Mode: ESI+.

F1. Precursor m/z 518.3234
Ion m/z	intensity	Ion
71.090	2
86.097	8	C5H12N+
104.107	66	C5H14NO+
146.981	22
313.274	6	C19H37O3+
335.267	3
459.247	100	C21H41NaO7P+ (C3H9N lost)
459.389	3
460.252	2
518.323	8	C24H50NNaO7P+ (precursor)
Result: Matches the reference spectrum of LPC 16:0: C24H50NO7P, ion [M+Na]+. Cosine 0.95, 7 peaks. Retention time: 1.6 min.

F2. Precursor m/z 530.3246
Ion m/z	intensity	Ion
44.048	10
67.052	10
69.069	6	C5H9+
71.053	8
81.070	11	C6H9+
93.070	9	C7H9+
96.084	9
97.103	9
107.089	7
121.099	9
133.106	9
175.152	12
203.174	8
389.305	100	C25H41O3+
Result: [M+H]+ of LPE 22:4, C27H48NO7P (rule-based lipid annotation). The chain is known only by its carbons and double bonds. Retention time: 1.7 min.

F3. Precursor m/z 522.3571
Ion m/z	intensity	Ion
60.079	3
81.069	2
86.097	3
104.107	77	C5H14NO+
124.999	3
166.058	5
184.073	100	C5H15NO4P+
184.196	2
339.289	2
504.347	8	C26H51NO6P+ (H2O lost)
522.354	14	C26H53NO7P+ (precursor)
Result: Lipid: LPC 18:1 (C26H52NO7P, [M+H]+). Double-bond position and branching are not determined. Retention time: 1.7 min.

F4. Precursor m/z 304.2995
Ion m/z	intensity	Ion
43.054	11	C3H7+
57.071	7
71.086	13	C5H11+
80.049	100	C5H6N+
85.102	5	C6H13+
304.300	69	C21H38N+ (precursor)
Result: Cetylpyridinium, C21H38N, [M]+, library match (level 2). SMILES C(CCCCCC)CCCCCCCCC[n+]1ccccc1 Branching and double-bond position are not determined by this spectrum. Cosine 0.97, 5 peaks. Retention time: 1.7 min.

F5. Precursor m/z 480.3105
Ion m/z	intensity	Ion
44.051	69
57.066	7
60.085	8
62.062	30
86.095	10
95.084	22
97.062	8
104.109	13
147.115	8
149.133	9	C11H17+
161.132	9	C12H17+
308.299	7
339.290	100	C21H39O3+
339.409	6
Result: Lipid: LPE 18:1 (C23H46NO7P, [M+H]+). Retention time: 1.8 min.

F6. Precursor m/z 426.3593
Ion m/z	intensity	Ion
57.034	12	C3H5O+
57.071	7
59.073	6
60.080	8
85.029	100	C4H5O2+
85.100	6
89.061	13
97.062	7
97.096	4
109.101	4	C8H13+
144.101	4
177.171	4
247.246	18
283.189	5	C16H27O4+
Result: Level 3: CAR 18:1 | C25H47NO4 | [M+H]+. Retention time: 1.8 min.

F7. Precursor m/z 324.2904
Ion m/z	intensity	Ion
44.053	20
55.057	5
62.061	100
63.032	5
67.055	20	C5H7+
81.068	6
83.085	10	C6H11+
95.084	8
107.083	5
107.108	5
133.103	9
159.120	7
164.090	5
191.180	11	C14H23+
Result: Level 3: NAE 18:2 | C20H37NO2 | [M+H]+. Retention time: 1.9 min.

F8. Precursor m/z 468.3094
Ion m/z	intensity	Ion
44.049	82	C2H6N+
45.036	9
57.032	32
62.063	24
77.029	5
89.055	8
123.112	15
140.080	11
155.007	11
187.140	12
237.293	5
327.291	100	C20H39O3+
380.940	9
427.252	7
Result: lysophosphatidylethanolamine; LPE 17:0; C22H46NO7P; [M+H]+. Retention time: 2.0 min.

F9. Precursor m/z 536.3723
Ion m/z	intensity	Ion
57.068	8
86.093	7
86.109	4
89.057	13
104.106	15	C5H14NO+
135.115	8
184.072	100	C9H12O4+•
184.146	6
214.854	5
224.060	5
353.311	14
364.733	5
367.258	4
536.374	13	C27H55NO7P+ (precursor)
Result: LPC 19:1, C27H54NO7P, [M+H]+; lysophosphatidylcholine by its class-specific fragments. Retention time: 2.1 min.

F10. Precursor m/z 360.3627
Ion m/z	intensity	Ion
58.065	39	C3H8N+
65.038	3
83.083	3
91.055	100	C7H7+
268.299	67	C18H38N+ (C7H8 lost)
325.913	5
360.361	56	C25H46N+ (precursor)
Result: Cetalkonium, CCCCCCCCCCCCCCCC[N+](C)(C)Cc1ccccc1 or a close isomer (C25H46N, [M]+). Retention time: 2.2 min.
Ranked candidates for C25H46N [M]+: Cetalkonium, CCCCCCCCCCCCCCCC[N+](C)(C)Cc1ccccc1: 0.97 | not listed: 0.03

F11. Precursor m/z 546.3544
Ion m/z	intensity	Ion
86.097	12	C5H12N+
104.107	82	C5H14NO+
146.979	15
341.304	10	C21H41O3+
487.278	100	C23H45NaO7P+ (C3H9N lost)
487.475	3
488.286	4
546.355	16	C26H54NNaO7P+ (precursor)
Result: LPC 18:0, C26H54NO7P, [M+Na]+ (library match). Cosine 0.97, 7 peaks. Retention time: 2.3 min.

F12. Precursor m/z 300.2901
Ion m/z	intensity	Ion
44.049	12	C2H6N+
45.034	35	C2H5O+
57.067	12
60.044	10	C2H6NO+
62.062	100
67.052	10
71.087	21
78.977	6
81.070	6	C6H9+
85.102	14	C6H13+
95.088	34
97.101	28	C7H13+
147.028	5
165.033	12
Result: [M+H]+ of NAE 16:0, C18H37NO2 (rule-based lipid annotation). Retention time: 2.3 min.

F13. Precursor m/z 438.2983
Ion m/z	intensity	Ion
57.070	18	C4H9+
71.085	14
81.068	7
83.086	10	C6H11+
85.103	10
95.085	12	C7H11+
97.102	10
98.984	13	H4O4P+
109.101	10	C8H13+
111.117	8	C8H15+
123.118	6
155.010	100	C3H8O5P+
165.163	7	C12H21+
421.272	7	C21H42O6P+ (NH3 lost)
Result: The ion is C21H45NO6P+. Retention time: 2.3 min.
Ranked candidates for C21H41O6P [M+NH4]+: CPA(18:0/0:0), CCCCCCCCCCCCCCCCCC(=O)OCC1COP(=O)(O)O1: 0.45 | CCCCCCCC=CCCCCCCCCC1OCC(COP(=O)(O)O)O1: 0.03 | not listed: 0.52

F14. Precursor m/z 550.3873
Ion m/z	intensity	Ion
60.083	5
62.061	4
86.095	13
104.108	82	C5H14NO+
124.999	5	C2H6O4P+
184.072	100
184.198	3
185.177	2
212.268	3
298.893	3
350.025	7
491.298	2
532.373	4
550.393	22	C28H57NO7P+ (precursor)
Result: lysophosphatidylcholine; LPC 20:1; C28H56NO7P; [M+H]+. Retention time: 2.4 min.

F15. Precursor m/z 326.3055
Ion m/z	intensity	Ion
43.058	11
54.947	5
57.072	47
62.059	100	C2H8NO+
69.069	7
79.055	15	C6H7+
79.083	6
85.099	7
95.083	5
111.077	14
232.184	6
266.122	6
308.277	8
309.141	8
Result: NAE 18:1, C20H39NO2, [M+H]+; N-acylethanolamine by its class-specific fragments. Retention time: 2.5 min.

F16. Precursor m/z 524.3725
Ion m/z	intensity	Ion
60.081	4
71.080	4
86.099	12
104.107	70	C5H14NO+
125.004	2
166.056	2
184.074	100	C5H15NO4P+
258.108	3
341.294	3
447.287	5	C23H44O6P+ (C3H11NO lost)
506.358	19	C26H53NO6P+ (H2O lost)
524.372	13	C26H55NO7P+ (precursor)
Result: LPC 18:0, C26H54NO7P, [M+H]+; lysophosphatidylcholine by its class-specific fragments. The spectrum gives chain length, not branching or attachment site. Retention time: 2.6 min.

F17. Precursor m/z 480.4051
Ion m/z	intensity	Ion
55.053	8
69.071	14
83.084	9
85.029	75	C4H5O2+
93.070	8	C7H9+
111.113	10
121.097	6
144.103	19	C7H14NO2+
223.158	6
263.231	6
301.299	8
319.291	14
323.216	20
480.404	100	C29H54NO4+ (precursor)
Result: The ion is C29H54NO4+. Retention time: 2.7 min.

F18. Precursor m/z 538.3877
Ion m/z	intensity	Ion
60.082	8	C3H10N+
86.095	4
98.981	2
104.107	100	C5H14NO+
149.024	2
183.991	9
184.025	2
184.072	96
258.106	4
355.318	3
520.368	17
521.360	3
538.391	21	C27H57NO7P+ (precursor)
Result: Fragments are those of a lysophosphatidylcholine. Mass fits LPC 19:0, C27H56NO7P, as [M+H]+. Retention time: 2.8 min.

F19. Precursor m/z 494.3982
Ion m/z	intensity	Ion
60.078	3
86.097	6	C5H12N+
104.107	100	C5H14NO+
112.047	6
125.003	9
184.073	38	C5H15NO4P+
325.700	3
494.393	12	C26H57NO5P+ (precursor)
Result: The ion is C26H57NO5P+. Retention time: 2.8 min.

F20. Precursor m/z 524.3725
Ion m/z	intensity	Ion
60.086	6
86.098	8
104.107	100	C5H14NO+
166.059	7
184.071	84
194.930	8
283.174	5
341.284	10	C24H37O+
386.900	6
418.950	7
426.269	9
491.335	5
508.400	5
524.366	27	C26H55NO7P+ (precursor)
Result: The ion is C26H55NO7P+. Retention time: 3.4 min.

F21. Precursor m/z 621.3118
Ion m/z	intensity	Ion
57.070	15	C4H9+
83.047	8
213.161	7
215.142	13	C15H19O+
223.051	29	C11H12O3P+
271.208	31
279.114	31
297.130	6
335.177	12	C19H28O3P+
397.065	10
453.122	31	C21H27O7P2+
509.184	100	C25H35O7P2+
565.247	23	C29H43O7P2+ (C4H8 lost)
621.313	98	C33H51O7P2+ (precursor)
Result: C33H51O7P2+; most likely C33H50O7P2 as [M+H]+. No structure assigned. Retention time: 3.6 min.
Ranked candidates for C33H50O7P2 [M+H]+: CC(C)(C)c1ccc(OP2OCC3(CO2)COP(=O)(Oc2ccc(C(C)(C)C)cc2C(C)(C)C)OC3)c(C(C)(C)C)c1: 0.30 | CC(C)(C)c1ccc(OP2(=O)OCC3(CO2)COP(=O)(c2ccc(C(C)(C)C)cc2C(C)(C)C)OC3)c(C(C)(C)C)c1 (in silico): 0.04 | not listed: 0.66

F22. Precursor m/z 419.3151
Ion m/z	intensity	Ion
43.054	30	C3H7+
57.068	28
69.070	49	C5H9+
71.086	100	C5H11+
85.101	85	C6H13+
149.022	51
151.141	36
170.069	11
211.858	16
231.167	26
232.778	11
282.900	13
283.154	15
419.319	26	C26H43O4+ (precursor)
Result: C26H43O4+; most likely C26H42O4 as [M+H]+. No structure assigned. Retention time: 3.8 min.
Ranked candidates for C26H42O4 [M+H]+: Bis(3,5,5-trimethylhexyl) phthalate, CC(CCOC(=O)c1ccccc1C(=O)OCCC(C)CC(C)(C)C)CC(C)(C)C: 0.21 | Diisononyl phthalate, CC(C)CCCCCCOC(=O)c1ccccc1C(=O)OCCCCCCC(C)C: 0.16 | not listed: 0.63

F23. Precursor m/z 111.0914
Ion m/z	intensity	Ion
69.045	100	C3H5N2+ (C3H6 lost)
70.061	15
86.899	20
96.064	44
111.091	75	C6H11N2+ (precursor)
Result: The ion is C6H11N2+. Retention time: 3.9 min.

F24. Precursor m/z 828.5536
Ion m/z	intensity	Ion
69.046	12
69.076	5
106.118	4
171.935	4
184.073	100	C5H15NO4P+
185.837	6
216.913	4
420.900	8
440.147	3
656.982	10
669.367	6
669.411	5
752.859	4
828.552	18	C48H79NO8P+ (precursor)
Result: phosphatidylcholine; PC 40:9; C48H78NO8P; [M+H]+. Retention time: 4.2 min.

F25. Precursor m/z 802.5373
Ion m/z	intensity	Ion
86.097	7
146.981	6
165.035	1
185.067	1
597.484	2
598.476	1
619.467	33
619.611	2
620.246	2
620.474	1
743.464	47	C41H69NaO8P+ (C3H9N lost)
743.703	1
744.453	3	C40H68NNaO8P+ (C4H10 lost)
802.535	100	C44H78NNaO8P+ (precursor)
Result: C44H78NNaO8P+; most likely C44H78NO8P as [M+Na]+. No structure assigned. Retention time: 4.3 min.

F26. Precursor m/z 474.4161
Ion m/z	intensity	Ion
57.033	5	C3H5O+
57.071	11
67.059	6
71.085	9	C5H11+
81.069	6	C6H9+
83.089	5
85.103	12
95.084	15
109.104	6
183.179	12
201.179	12
257.210	100	C15H29O3+
258.210	4
439.377	21	C27H51O4+ (H2O + NH3 lost)
Result: Level 3: DG 12:0_12:0 | C27H52O5 | [M+NH4]+. Retention time: 4.3 min.

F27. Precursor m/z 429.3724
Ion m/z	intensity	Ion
43.055	11	C3H7+
71.086	18	C5H11+
85.103	10
95.087	11
99.118	10	C7H15+
163.111	17	C11H15O+
165.090	100	C10H13O2+
177.094	9
179.102	8
187.113	11	C13H15O+
193.121	11
205.121	23
205.150	9
219.129	12
Result: The ion is C29H49O2+. Retention time: 4.3 min.

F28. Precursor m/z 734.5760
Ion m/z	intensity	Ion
60.044	7	C2H6NO+
184.067	4
272.251	4
282.280	18	C18H36NO+
300.286	18
314.267	6	C18H36NO3+
318.302	5	C18H40NO3+
328.274	4
344.277	4	C19H38NO4+
536.503	14	C34H66NO3+
554.514	100	C34H68NO4+
554.648	4
555.518	8
572.526	68	C34H70NO5+
Result: C40H80NO10+; most likely C40H79NO10 as [M+H]+. No structure assigned. Retention time: 4.6 min.

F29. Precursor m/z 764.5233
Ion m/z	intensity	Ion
81.070	4
86.096	5
109.099	4
143.082	4
189.152	5
203.176	4
269.231	5
337.275	14	C21H37O3+
391.275	3
623.503	100	C41H67O4+
624.505	11
666.479	8
725.549	10
745.486	7
Result: Lipid: PE 38:6 (C43H74NO8P, [M+H]+). Retention time: 4.8 min.

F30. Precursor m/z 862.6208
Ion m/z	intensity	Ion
252.261	3
256.264	2	C16H34NO+
264.269	20	C18H34N+
282.281	4	C18H36NO+
490.495	3
502.497	19	C34H64NO+
520.509	100	C34H66NO2+
521.511	6
538.521	3	C34H68NO3+
682.557	6
725.547	3
726.558	13
844.615	41
845.626	4
Result: [M+H]+ of C46H87NO13. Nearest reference: Hex2Cer 18:1;O2/16:0; the fit is partial. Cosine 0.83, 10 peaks. Retention time: 4.9 min.

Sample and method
Source: Canis lupus familiaris
Sample metadata: material: duodenum contents (pooled); method: LC-QTOF CSH column, positive mode, MS/MS
Dataset: Metabolomics Workbench ST000328 - GNPS - Primary metabolites at different points along dog gastrointestinal tract (CSH chromatography)
